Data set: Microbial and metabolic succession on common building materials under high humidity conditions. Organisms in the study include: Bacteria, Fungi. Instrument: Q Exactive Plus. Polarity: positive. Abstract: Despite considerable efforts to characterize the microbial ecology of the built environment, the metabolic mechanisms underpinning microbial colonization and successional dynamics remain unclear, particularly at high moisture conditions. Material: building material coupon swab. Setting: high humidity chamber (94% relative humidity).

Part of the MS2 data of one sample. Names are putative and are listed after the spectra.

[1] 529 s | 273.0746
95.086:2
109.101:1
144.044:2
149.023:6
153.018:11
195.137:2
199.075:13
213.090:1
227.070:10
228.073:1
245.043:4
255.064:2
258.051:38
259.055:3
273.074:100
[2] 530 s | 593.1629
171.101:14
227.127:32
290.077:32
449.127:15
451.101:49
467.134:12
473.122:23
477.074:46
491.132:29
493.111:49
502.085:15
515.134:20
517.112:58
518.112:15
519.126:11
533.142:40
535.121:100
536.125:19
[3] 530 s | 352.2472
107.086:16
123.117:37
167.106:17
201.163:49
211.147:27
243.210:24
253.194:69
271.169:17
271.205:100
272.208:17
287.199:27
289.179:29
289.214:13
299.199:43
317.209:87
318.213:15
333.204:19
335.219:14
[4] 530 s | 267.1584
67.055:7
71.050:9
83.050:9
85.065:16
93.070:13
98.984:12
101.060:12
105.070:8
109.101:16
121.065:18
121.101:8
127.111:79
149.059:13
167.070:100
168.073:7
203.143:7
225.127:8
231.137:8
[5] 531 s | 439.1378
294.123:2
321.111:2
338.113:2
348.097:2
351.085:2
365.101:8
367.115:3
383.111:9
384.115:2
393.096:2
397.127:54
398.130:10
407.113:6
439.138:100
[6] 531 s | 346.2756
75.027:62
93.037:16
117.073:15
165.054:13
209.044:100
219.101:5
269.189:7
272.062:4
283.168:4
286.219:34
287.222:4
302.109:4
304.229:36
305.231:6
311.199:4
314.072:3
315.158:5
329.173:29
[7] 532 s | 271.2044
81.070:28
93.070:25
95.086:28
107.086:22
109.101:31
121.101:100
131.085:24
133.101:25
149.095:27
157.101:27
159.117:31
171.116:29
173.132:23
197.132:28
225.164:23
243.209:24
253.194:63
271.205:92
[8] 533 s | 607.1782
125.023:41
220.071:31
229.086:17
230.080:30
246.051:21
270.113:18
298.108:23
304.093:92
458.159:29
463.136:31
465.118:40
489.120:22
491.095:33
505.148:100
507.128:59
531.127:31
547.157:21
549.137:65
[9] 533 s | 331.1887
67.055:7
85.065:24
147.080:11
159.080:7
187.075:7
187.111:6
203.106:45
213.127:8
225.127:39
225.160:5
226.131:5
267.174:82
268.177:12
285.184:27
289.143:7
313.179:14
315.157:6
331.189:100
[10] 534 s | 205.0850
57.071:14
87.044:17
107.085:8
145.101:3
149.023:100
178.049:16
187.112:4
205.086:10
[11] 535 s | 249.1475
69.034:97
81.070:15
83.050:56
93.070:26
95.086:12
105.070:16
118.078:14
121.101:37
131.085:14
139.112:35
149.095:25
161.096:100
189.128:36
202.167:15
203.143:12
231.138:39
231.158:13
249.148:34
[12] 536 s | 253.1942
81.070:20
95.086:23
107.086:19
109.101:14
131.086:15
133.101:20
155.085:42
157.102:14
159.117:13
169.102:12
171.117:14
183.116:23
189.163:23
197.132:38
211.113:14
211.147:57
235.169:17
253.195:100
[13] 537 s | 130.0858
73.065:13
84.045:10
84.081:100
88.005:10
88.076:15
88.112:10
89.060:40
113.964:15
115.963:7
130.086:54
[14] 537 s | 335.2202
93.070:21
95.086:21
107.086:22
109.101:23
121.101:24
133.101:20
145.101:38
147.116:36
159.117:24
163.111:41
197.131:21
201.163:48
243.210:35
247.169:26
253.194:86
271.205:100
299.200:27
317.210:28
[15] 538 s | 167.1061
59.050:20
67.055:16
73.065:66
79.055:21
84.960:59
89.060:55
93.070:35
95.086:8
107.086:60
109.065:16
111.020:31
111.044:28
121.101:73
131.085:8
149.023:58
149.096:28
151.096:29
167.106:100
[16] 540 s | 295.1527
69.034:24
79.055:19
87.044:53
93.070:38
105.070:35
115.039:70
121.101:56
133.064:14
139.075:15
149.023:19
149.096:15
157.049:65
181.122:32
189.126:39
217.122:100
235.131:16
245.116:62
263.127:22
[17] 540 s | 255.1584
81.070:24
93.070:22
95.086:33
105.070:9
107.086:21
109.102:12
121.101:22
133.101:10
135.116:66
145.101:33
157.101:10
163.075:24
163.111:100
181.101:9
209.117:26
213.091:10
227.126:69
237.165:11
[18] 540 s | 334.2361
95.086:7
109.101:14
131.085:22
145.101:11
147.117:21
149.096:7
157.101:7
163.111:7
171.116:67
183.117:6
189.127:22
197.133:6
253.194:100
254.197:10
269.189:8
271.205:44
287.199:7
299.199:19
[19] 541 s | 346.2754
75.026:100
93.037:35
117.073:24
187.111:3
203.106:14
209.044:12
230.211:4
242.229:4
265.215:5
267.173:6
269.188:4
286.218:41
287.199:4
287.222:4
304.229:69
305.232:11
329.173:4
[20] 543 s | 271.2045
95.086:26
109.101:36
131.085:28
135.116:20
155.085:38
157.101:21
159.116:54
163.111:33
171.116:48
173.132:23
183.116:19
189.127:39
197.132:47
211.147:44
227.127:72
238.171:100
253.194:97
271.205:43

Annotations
1 (273.0746): Ion C15H13O5+, likely [M+H]+ of C15H12O5; structure open.
Fragment ions: 149.023 C8H5O3+ | 153.018 C7H5O4+ | 199.075 C13H11O2+ | 227.070 C14H11O3+ | 245.043 C13H9O5+ | 255.064 C15H11O4+ | 258.051 C14H10O5+• | 273.074 precursor
2 (593.1629): Ion C31H29O12+, likely [M+H]+ of C31H28O12; structure open. Likely class: Naphthopyrans.
Fragment ions: 171.101 C9H15O3+ | 227.127 C12H19O4+ | 290.077 C15H14O6+• | 451.101 C24H19O9+ | 467.134 C25H23O9+ | 473.122 C27H21O8+ | 491.132 C27H23O9+ | 493.111 C26H21O10+ | 515.134 C29H23O9+ | 517.112 C28H21O10+ | 519.126 C28H23O10+ | 533.142 C29H25O10+ | 535.121 C28H23O11+
Chance of each structure for C31H28O12 [M+H]+: aurasperone C, COc1cc(OC)c2c(O)c3c(c(-c4c(O)cc5cc6c(c(O)c5c4OC)C(=O)CC(C)(O)O6)c2c1)OC(C)(O)CC3=O, p=43% | other, p=57%
3 (352.2472): Ion C20H34NO4+, likely [M+NH4]+ of C20H30O4; structure open.
Fragment ions: 107.086 C8H11+ | 123.117 C9H15+ | 167.106 C10H15O2+ | 201.163 C15H21+ | 243.210 C18H27+ | 253.194 C19H25+ | 271.169 C18H23O2+ | 271.205 C19H27O+ | 287.199 C19H27O2+ | 289.179 C18H25O3+ | 299.199 C20H27O2+
Chance of each structure for C20H30O4 [M+NH4]+: CC12CCC3(C1)C(=O)CC1C(C)(C(=O)O)CCCC1(C)C3C(O)C2, p=6% | CC12CCOC1C1C(=O)CC3C(C)(C(=O)O)CCCC3(C)C1CC2, p=5% | other, p=89%
4 (267.1584): The ion is C15H23O4+.
Fragment ions: 67.055 C5H7+ | 71.050 C4H7O+ | 83.050 C5H7O+ | 85.065 C5H9O+ | 93.070 C7H9+ | 101.060 C5H9O2+ | 105.070 C8H9+ | 109.101 C8H13+ | 121.065 C8H9O+ | 121.101 C9H13+ | 127.111 C8H15O+ | 149.059 C9H9O2+ | 167.070 C9H11O3+ | 203.143 C14H19O+ | 231.137 C15H19O2+
5 (439.1378): Ion C24H23O8+, likely [M+H]+ of C24H22O8; structure open. Likely class: Coumarins and derivatives.
Fragment ions: 365.101 C21H17O6+ | 383.111 C21H19O7+ | 397.127 C22H21O7+ | 407.113 C23H19O7+ | 439.138 precursor
Chance of each structure for C24H22O8 [M+H]+: Kotanin, COc1cc(C)c2c(OC)cc(=O)oc2c1-c1c(OC)cc(C)c2c(OC)cc(=O)oc12, p=30% | COc1cc2oc(=O)cc(OC)c2c(C)c1-c1c(OC)cc(C)c2c(OC)cc(=O)oc12, p=4% | other, p=66%
6 (346.2756): No annotation.
7 (271.2044): The ion is C19H27O+. Likely class: Steroids and steroid derivatives.
Fragment ions: 81.070 C6H9+ | 93.070 C7H9+ | 95.086 C7H11+ | 107.086 C8H11+ | 109.101 C8H13+ | 121.101 C9H13+ | 131.085 C10H11+ | 133.101 C10H13+ | 149.095 C10H13O+ | 157.101 C12H13+ | 159.117 C12H15+ | 171.116 C13H15+ | 173.132 C13H17+ | 197.132 C15H17+ | 225.164 C17H21+ | 253.194 C19H25+ | 271.205 precursor
8 (607.1782): The ion is C32H31O12+. Likely class: Naphthopyrans.
Fragment ions: 125.023 C6H5O3+ | 229.086 C14H13O3+ | 246.051 C13H10O5+• | 304.093 C16H16O6+• | 465.118 C25H21O9+ | 491.095 C26H19O10+ | 505.148 C28H25O9+ | 507.128 C27H23O10+ | 531.127 C29H23O10+ | 547.157 C30H27O10+ | 549.137 C29H25O11+
9 (331.1887): The ion is C20H27O4+.
Fragment ions: 67.055 C5H7+ | 85.065 C5H9O+ | 147.080 C10H11O+ | 159.080 C11H11O+ | 187.075 C12H11O2+ | 187.111 C13H15O+ | 203.106 C13H15O2+ | 213.127 C15H17O+ | 225.127 C16H17O+ | 267.174 C19H23O+ | 285.184 C19H25O2+ | 289.143 C17H21O4+ | 313.179 C20H25O3+ | 331.189 precursor
10 (205.0850): The ion is C12H13O3+.
Fragment ions: 57.071 C4H9+ | 87.044 C4H7O2+ | 107.085 C8H11+ | 149.023 C8H5O3+ | 205.086 precursor
11 (249.1475): The ion is C15H21O3+.
Fragment ions: 69.034 C4H5O+ | 81.070 C6H9+ | 83.050 C5H7O+ | 93.070 C7H9+ | 95.086 C7H11+ | 105.070 C8H9+ | 118.078 C9H10+• | 121.101 C9H13+ | 131.085 C10H11+ | 139.112 C9H15O+ | 149.095 C10H13O+ | 161.096 C11H13O+ | 189.128 C13H17O+ | 203.143 C14H19O+ | 231.138 C15H19O2+ | 249.148 precursor
12 (253.1942): The ion is C19H25+.
Fragment ions: 81.070 C6H9+ | 95.086 C7H11+ | 107.086 C8H11+ | 109.101 C8H13+ | 131.086 C10H11+ | 133.101 C10H13+ | 155.085 C12H11+ | 157.102 C12H13+ | 159.117 C12H15+ | 169.102 C13H13+ | 171.117 C13H15+ | 183.116 C14H15+ | 189.163 C14H21+ | 197.132 C15H17+ | 211.147 C16H19+ | 253.195 precursor
13 (130.0858): The ion is C6H12NO2+. Likely class: Carboxylic acids and derivatives.
Fragment ions: 73.065 C4H9O+ | 84.045 C4H6NO+ | 84.081 C5H10N+ | 88.076 C4H10NO+ | 89.060 C4H9O2+ | 130.086 precursor
14 (335.2202): Ion C20H31O4+, likely [M+H]+ of C20H30O4; structure open.
Fragment ions: 93.070 C7H9+ | 95.086 C7H11+ | 107.086 C8H11+ | 109.101 C8H13+ | 121.101 C9H13+ | 133.101 C10H13+ | 145.101 C11H13+ | 147.116 C11H15+ | 159.117 C12H15+ | 163.111 C11H15O+ | 201.163 C15H21+ | 243.210 C18H27+ | 247.169 C16H23O2+ | 253.194 C19H25+ | 271.205 C19H27O+ | 299.200 C20H27O2+ | 317.210 C20H29O3+
Chance of each structure for C20H30O4 [M+H]+: C=CC1(C)CC(O)C2(CCC3C(C)(C(=O)O)CCCC3(C)C2=O)C1, p=7% | CC(C)C1(O)C=C2C(=O)CC3C(C)(C(=O)O)CCCC3(C)C2CC1, p=3% | other, p=90%
15 (167.1061): The ion is C10H15O2+.
Fragment ions: 59.050 C3H7O+ | 67.055 C5H7+ | 73.065 C4H9O+ | 79.055 C6H7+ | 93.070 C7H9+ | 95.086 C7H11+ | 107.086 C8H11+ | 109.065 C7H9O+ | 111.044 C6H7O2+ | 121.101 C9H13+ | 131.085 C10H11+ | 149.096 C10H13O+ | 167.106 precursor
16 (295.1527): Ion C16H23O5+, likely [M+H]+ of C16H22O5; structure open.
Fragment ions: 69.034 C4H5O+ | 79.055 C6H7+ | 87.044 C4H7O2+ | 93.070 C7H9+ | 105.070 C8H9+ | 115.039 C5H7O3+ | 121.101 C9H13+ | 133.064 C9H9O+ | 139.075 C8H11O2+ | 149.023 C8H5O3+ | 149.096 C10H13O+ | 157.049 C7H9O4+ | 181.122 C11H17O2+ | 189.126 C13H17O+ | 217.122 C14H17O2+ | 245.116 C15H17O3+ | 263.127 C15H19O4+
17 (255.1584): Ion C14H23O4+, likely [M+H]+ of C14H22O4; structure open.
Fragment ions: 81.070 C6H9+ | 93.070 C7H9+ | 95.086 C7H11+ | 105.070 C8H9+ | 107.086 C8H11+ | 109.102 C8H13+ | 121.101 C9H13+ | 133.101 C10H13+ | 135.116 C10H15+ | 145.101 C11H13+ | 157.101 C12H13+ | 163.111 C11H15O+ | 209.117 C12H17O3+
18 (334.2361): The ion is C20H32NO3+.
Fragment ions: 95.086 C7H11+ | 109.101 C8H13+ | 131.085 C10H11+ | 145.101 C11H13+ | 147.117 C11H15+ | 149.096 C10H13O+ | 157.101 C12H13+ | 163.111 C11H15O+ | 171.116 C13H15+ | 183.117 C14H15+ | 189.127 C13H17O+ | 253.194 C19H25+ | 269.189 C19H25O+ | 271.205 C19H27O+ | 299.199 C20H27O2+
19 (346.2754): Unassigned.
20 (271.2045): The ion is C19H27O+.
Fragment ions: 95.086 C7H11+ | 109.101 C8H13+ | 131.085 C10H11+ | 135.116 C10H15+ | 155.085 C12H11+ | 157.101 C12H13+ | 159.116 C12H15+ | 163.111 C11H15O+ | 171.116 C13H15+ | 173.132 C13H17+ | 183.116 C14H15+ | 189.127 C13H17O+ | 197.132 C15H17+ | 211.147 C16H19+ | 238.171 C18H22+• | 253.194 C19H25+ | 271.205 precursor
Chance of each structure: C=C1CCCC2(C)c3ccc(C(C)CO)cc3CCC12 as [M+H]+ (in silico), p=4% | 18-Norabieta-8,11,13-triene-4,15-diol, CC(C)(O)c1ccc2c(c1)CCC1C(C)(O)CCCC21C as [M+H-H2O]+, p=3% | C=C1CCCC2(C)c3ccc(C(C)(C)O)cc3CCC12 as [M+H]+ (in silico), p=3% | other, p=90%
